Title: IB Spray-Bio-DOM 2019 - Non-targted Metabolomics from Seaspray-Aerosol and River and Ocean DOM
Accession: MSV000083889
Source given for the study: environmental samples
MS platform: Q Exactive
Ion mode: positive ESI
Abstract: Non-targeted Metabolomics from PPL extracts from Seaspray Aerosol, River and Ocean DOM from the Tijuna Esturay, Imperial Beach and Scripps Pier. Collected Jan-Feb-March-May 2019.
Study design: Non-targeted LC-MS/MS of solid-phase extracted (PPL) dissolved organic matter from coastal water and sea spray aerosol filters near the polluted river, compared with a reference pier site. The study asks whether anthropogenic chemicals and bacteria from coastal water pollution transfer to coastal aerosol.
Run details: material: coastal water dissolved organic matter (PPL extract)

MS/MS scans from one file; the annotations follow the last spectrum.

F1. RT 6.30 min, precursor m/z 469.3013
strong (>30%): 89.0599 [C4H9O2+] 125.0963 [C8H13O+] 169.1226 [C10H17O2+]
medium (5-30%): 81.0702 [C6H9+] 83.0857 [C6H11+] 97.1013 [C7H13+] 99.0442 [C5H7O2+] 107.0857 [C8H11+] 133.0861 143.1069 [C8H15O2+] 187.1332 [C10H19O3+] 231.1594 [C12H23O4+] 275.1858 [C14H27O5+]
weak (<5%): 79.0545 [C6H7+]
F2. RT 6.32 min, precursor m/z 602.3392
strong (>30%): 201.1124 [C10H17O4+]
medium (5-30%): 89.0599 [C4H9O2+] 103.0391 [C4H7O3+] 133.0861 245.1387 [C12H21O5+] 289.1649 [C14H25O6+]
weak (<5%): 83.0858 [C6H11+] 87.0443 [C4H7O2+] 183.1019 [C10H15O3+] 333.1914 [C16H29O7+]
F3. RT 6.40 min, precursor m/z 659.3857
strong (>30%): 201.1124 [C10H17O4+]
medium (5-30%): 83.0858 [C6H11+] 89.0599 [C4H9O2+] 133.0861 183.1019 [C10H15O3+] 228.1598 245.1389 [C12H21O5+] 289.1649 [C14H25O6+]
weak (<5%): 99.0442 [C5H7O2+] 111.0806 [C7H11O+] 333.1915 [C16H29O7+]
F4. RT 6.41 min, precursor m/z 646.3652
strong (>30%): 201.1124 [C10H17O4+]
medium (5-30%): 87.0443 [C4H7O2+] 89.0599 [C4H9O2+] 103.0391 [C4H7O3+] 133.0861 245.1388 [C12H21O5+] 289.1649 [C14H25O6+] 333.1913 [C16H29O7+]
weak (<5%): 83.0858 [C6H11+] 103.0755 [C5H11O2+] 183.1018 [C10H15O3+]
F5. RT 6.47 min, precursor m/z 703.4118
strong (>30%): 201.1124 [C10H17O4+]
medium (5-30%): 83.0858 [C6H11+] 89.0599 [C4H9O2+] 133.0861 183.1019 [C10H15O3+] 245.1388 [C12H21O5+] 289.1650 [C14H25O6+]
weak (<5%): 87.0443 [C4H7O2+] 99.0442 [C5H7O2+] 111.0806 [C7H11O+] 333.1914 [C16H29O7+]
F6. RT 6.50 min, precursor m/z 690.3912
strong (>30%): 201.1123 [C10H17O4+]
medium (5-30%): 83.0857 [C6H11+] 87.0443 [C4H7O2+] 89.0599 [C4H9O2+] 103.0391 [C4H7O3+] 133.0861 183.1018 [C10H15O3+] 245.1387 [C12H21O5+] 289.1648 [C14H25O6+]
weak (<5%): 103.0755 [C5H11O2+] 333.1916 [C16H29O7+]
F7. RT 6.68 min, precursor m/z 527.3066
strong (>30%): 201.1125 [C10H17O4+]
medium (5-30%): 89.0599 [C4H9O2+] 125.0599 [C7H9O2+] 133.0862 143.0705 [C7H11O3+] 169.0863 [C9H13O3+] 187.0968 [C9H15O4+]
F8. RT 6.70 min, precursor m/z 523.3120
strong (>30%): 89.0599 [C4H9O2+] 215.1283 [C11H19O4+] 259.1544 [C13H23O5+]
medium (5-30%): 87.0443 [C4H7O2+] 97.1013 [C7H13+] 99.0443 [C5H7O2+] 107.0599 107.0858 [C8H11+] 109.1014 [C8H13+] 125.0964 [C8H13O+] 133.0862 135.0805 [C9H11O+] 197.1172 [C11H17O3+] 303.1808 [C15H27O6+]
F9. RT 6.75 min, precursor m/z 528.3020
strong (>30%): 215.1283 [C11H19O4+]
medium (5-30%): 89.0599 [C4H9O2+] 103.0392 [C4H7O3+] 259.1546 [C13H23O5+] 303.1807 [C15H27O6+] 317.1604 347.2069 [C17H31O7+]
weak (<5%): 97.1013 [C7H13+] 125.0963 [C8H13O+] 133.0862
F10. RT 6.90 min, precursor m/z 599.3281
strong (>30%): 215.1283 [C11H19O4+]
medium (5-30%): 89.0599 [C4H9O2+] 97.1014 [C7H13+] 103.0392 [C4H7O3+] 125.0965 [C8H13O+] 259.1544 [C13H23O5+] 303.1811 [C15H27O6+]
weak (<5%): 87.0443 [C4H7O2+] 99.0441 [C5H7O2+] 133.0863
F11. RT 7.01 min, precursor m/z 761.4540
strong (>30%): 215.1283 [C11H19O4+]
medium (5-30%): 87.0443 [C4H7O2+] 89.0599 [C4H9O2+] 97.1014 [C7H13+] 125.0963 [C8H13O+] 133.0861 259.1545 [C13H23O5+] 303.1807 [C15H27O6+]
weak (<5%): 197.1175 [C11H17O3+]
F12. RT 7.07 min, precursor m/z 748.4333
strong (>30%): 215.1283 [C11H19O4+]
medium (5-30%): 87.0443 [C4H7O2+] 89.0599 [C4H9O2+] 103.0391 [C4H7O3+] 125.0963 [C8H13O+] 133.0861 259.1545 [C13H23O5+] 303.1807 [C15H27O6+]
weak (<5%): 97.1013 [C7H13+] 347.2070 [C17H31O7+]
F13. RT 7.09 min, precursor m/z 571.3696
strong (>30%): 89.0599 [C4H9O2+] 133.0861 139.1120 [C9H15O+] 183.1383 [C11H19O2+]
medium (5-30%): 81.0702 [C6H9+] 87.0443 [C4H7O2+] 93.0701 [C7H9+] 95.0857 [C7H11+] 97.0650 [C6H9O+] 121.1014 [C9H13+] 177.1126 [C8H17O4+] 201.1487 [C11H21O3+] 245.1753 [C13H25O4+] 289.2015 [C15H29O5+]
F14. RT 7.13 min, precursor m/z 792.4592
strong (>30%): 215.1284 [C11H19O4+]
medium (5-30%): 87.0443 [C4H7O2+] 89.0600 [C4H9O2+] 97.1014 [C7H13+] 103.0392 [C4H7O3+] 125.0964 [C8H13O+] 133.0862 259.1547 [C13H23O5+] 303.1809 [C15H27O6+]
weak (<5%): 347.2069 [C17H31O7+]
F15. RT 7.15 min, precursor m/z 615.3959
strong (>30%): 89.0599 [C4H9O2+] 133.0862 139.1120 [C9H15O+] 183.1383 [C11H19O2+]
medium (5-30%): 81.0702 [C6H9+] 87.0443 [C4H7O2+] 93.0701 [C7H9+] 95.0857 [C7H11+] 97.0650 [C6H9O+] 121.1014 [C9H13+] 177.1125 [C8H17O4+] 201.1488 [C11H21O3+] 245.1752 [C13H25O4+] 289.2016 [C15H29O5+]
F16. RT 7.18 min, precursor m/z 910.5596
strong (>30%): 89.0599 [C4H9O2+] 215.1283 [C11H19O4+]
medium (5-30%): 87.0443 [C4H7O2+] 97.1013 [C7H13+] 125.0963 [C8H13O+] 133.0861 177.1124 [C8H17O4+] 241.1440 [C13H21O4+] 259.1544 [C13H23O5+] 303.1807 [C15H27O6+] 347.2069 [C17H31O7+]
F17. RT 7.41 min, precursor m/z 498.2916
strong (>30%): 117.0547 [C5H9O3+] 215.1282 [C11H19O4+]
medium (5-30%): 197.1174 [C11H17O3+] 199.1331 [C11H19O3+] 259.1544 [C13H23O5+] 331.1757 375.2018
weak (<5%): 97.1013 [C7H13+] 125.0962 [C8H13O+] 161.0810 [C7H13O4+]
F18. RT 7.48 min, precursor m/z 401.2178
strong (>30%): 83.0858 [C6H11+] 97.1014 [C7H13+] 111.0806 [C7H11O+] 125.0963 [C8H13O+] 175.0968 [C8H15O4+] 189.1124 [C9H17O4+] 213.1124 [C11H17O4+] 227.1281 [C12H19O4+] 401.2182 [precursor]
medium (5-30%): 107.0857 [C8H11+] 129.0912 [C7H13O2+] 157.0863 [C8H13O3+] 171.1019 [C9H15O3+] 383.2078 [C20H31O7+ (loss of H2O)]
F19. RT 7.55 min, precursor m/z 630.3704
strong (>30%): 117.0548 [C5H9O3+] 215.1283 [C11H19O4+]
medium (5-30%): 97.1014 [C7H13+] 125.0963 [C8H13O+] 161.0811 [C7H13O4+] 197.1175 [C11H17O3+] 199.1331 [C11H19O3+] 242.1755 [C13H24NO3+] 259.1544 [C13H23O5+]
weak (<5%): 243.1790 375.2020 630.3708 [precursor]
F20. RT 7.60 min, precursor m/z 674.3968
strong (>30%): 117.0548 [C5H9O3+] 215.1283 [C11H19O4+]
medium (5-30%): 97.1013 [C7H13+] 125.0963 [C8H13O+] 161.0811 [C7H13O4+] 197.1175 [C11H17O3+] 199.1332 [C11H19O3+] 242.1754 [C13H24NO3+] 243.1789 259.1544 [C13H23O5+]
weak (<5%): 89.0599 [C4H9O2+] 99.0442 [C5H7O2+] 303.1806 [C15H27O6+] 674.3962 [precursor]

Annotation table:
F1 (469.3013): Likely formula C22H44O10 ([M+H]+, ion C22H45O10+). Class: Fatty Acyls.
F2 (602.3392): Likely formula C26H48O14 ([M+NH4]+, ion C26H52NO14+).
Structure candidates for C26H48O14 [M+NH4]+, most likely first: 0.16 O=C(O)CCCCCCC(=O)OCCOCCOCCOCCOCCOCCOCCOCCOCC(=O)O (in silico); 0.84 something else
F3 (659.3857): Ion formula C30H59O15+; adduct and structure open.
F4 (646.3652): Likely formula C28H52O15 ([M+NH4]+, ion C28H56NO15+).
Structure candidates for C28H52O15 [M+NH4]+, most likely first: 0.17 O=C(O)CCCCCCC(=O)OCCOCCOCCOCCOCCOCCOCCOCCOCCOCC(=O)O (in silico); 0.83 something else
F5 (703.4118): Ion formula C32H63O16+; adduct and structure open.
F6 (690.3912): Likely formula C30H56O16 ([M+NH4]+, ion C30H60NO16+).
Structure candidates for C30H56O16 [M+NH4]+, most likely first: 0.16 O=C(O)CCCCCCC(=O)OCCOCCOCCOCCOCCOCCOCCOCCOCCOCCOCC(=O)O (in silico); 0.84 something else
F7 (527.3066): Ion formula C24H47O12+; adduct and structure open. Another ion of the same compound would help confirm this.
F8 (523.3120): Ion formula C25H47O11+; adduct and structure open. Another ion of the same compound would help confirm this.
F9 (528.3020): Likely formula C23H42O12 ([M+NH4]+, ion C23H46NO12+).
F10 (599.3281): Ion formula C27H51O14+; adduct and structure open. Another ion of the same compound would help confirm this.
F11 (761.4540): Ion formula C35H69O17+; adduct and structure open.
F12 (748.4333): Likely formula C33H62O17 ([M+NH4]+, ion C33H66NO17+).
Structure candidates for C33H62O17 [M+NH4]+, most likely first: 0.21 O=C(O)CCCCCCCC(=O)OCCOCCOCCOCCOCCOCCOCCOCCOCCOCCOCCOCC(=O)O (in silico); 0.79 something else
F13 (571.3696): Ion formula C27H55O12+; adduct and structure open.
F14 (792.4592): Likely formula C35H66O18 ([M+NH4]+, ion C35H70NO18+). Class: Carboxylic acids and derivatives.
Structure candidates for C35H66O18 [M+NH4]+, most likely first: 0.15 O=C(O)CCCCCCCC(=O)OCCOCCOCCOCCOCCOCCOCCOCCOCCOCCOCCOCCOCC(=O)O (in silico); 0.85 something else
F15 (615.3959): Ion formula C29H59O13+; adduct and structure open.
F16 (910.5596): Likely formula C41H80O20 ([M+NH4]+, ion C41H84NO20+). Class: Hydroxy acids and derivatives.
Structure candidates for C41H80O20 [M+NH4]+, most likely first: 0.20 O=C(O)CCCCCCCC(=O)OCCOCCOCCOCCOCCOCCOCCOCCOCCOCCOCCOCCOCCOCCOCCOCCO (in silico); 0.80 something else
F17 (498.2916): Likely formula C22H40O11 ([M+NH4]+, ion C22H44NO11+). Class: Carboxylic acids and derivatives.
F18 (401.2178): Ion formula probably C20H33O8+.
F19 (630.3704): Likely formula C28H52O14 ([M+NH4]+, ion C28H56NO14+). Class: Carboxylic acids and derivatives.
Structure candidates for C28H52O14 [M+NH4]+, most likely first: 0.13 COC(=O)COCCOCCOCCOCCOCCOCCOCCOCCOC(=O)CCCCCCCC(=O)O (in silico); 0.87 something else
F20 (674.3968): Likely formula C30H56O15 ([M+NH4]+, ion C30H60NO15+). Class: Carboxylic acids and derivatives.
Structure candidates for C30H56O15 [M+NH4]+, most likely first: 0.16 COC(=O)COCCOCCOCCOCCOCCOCCOCCOCCOCCOC(=O)CCCCCCCC(=O)O (in silico); 0.84 something else
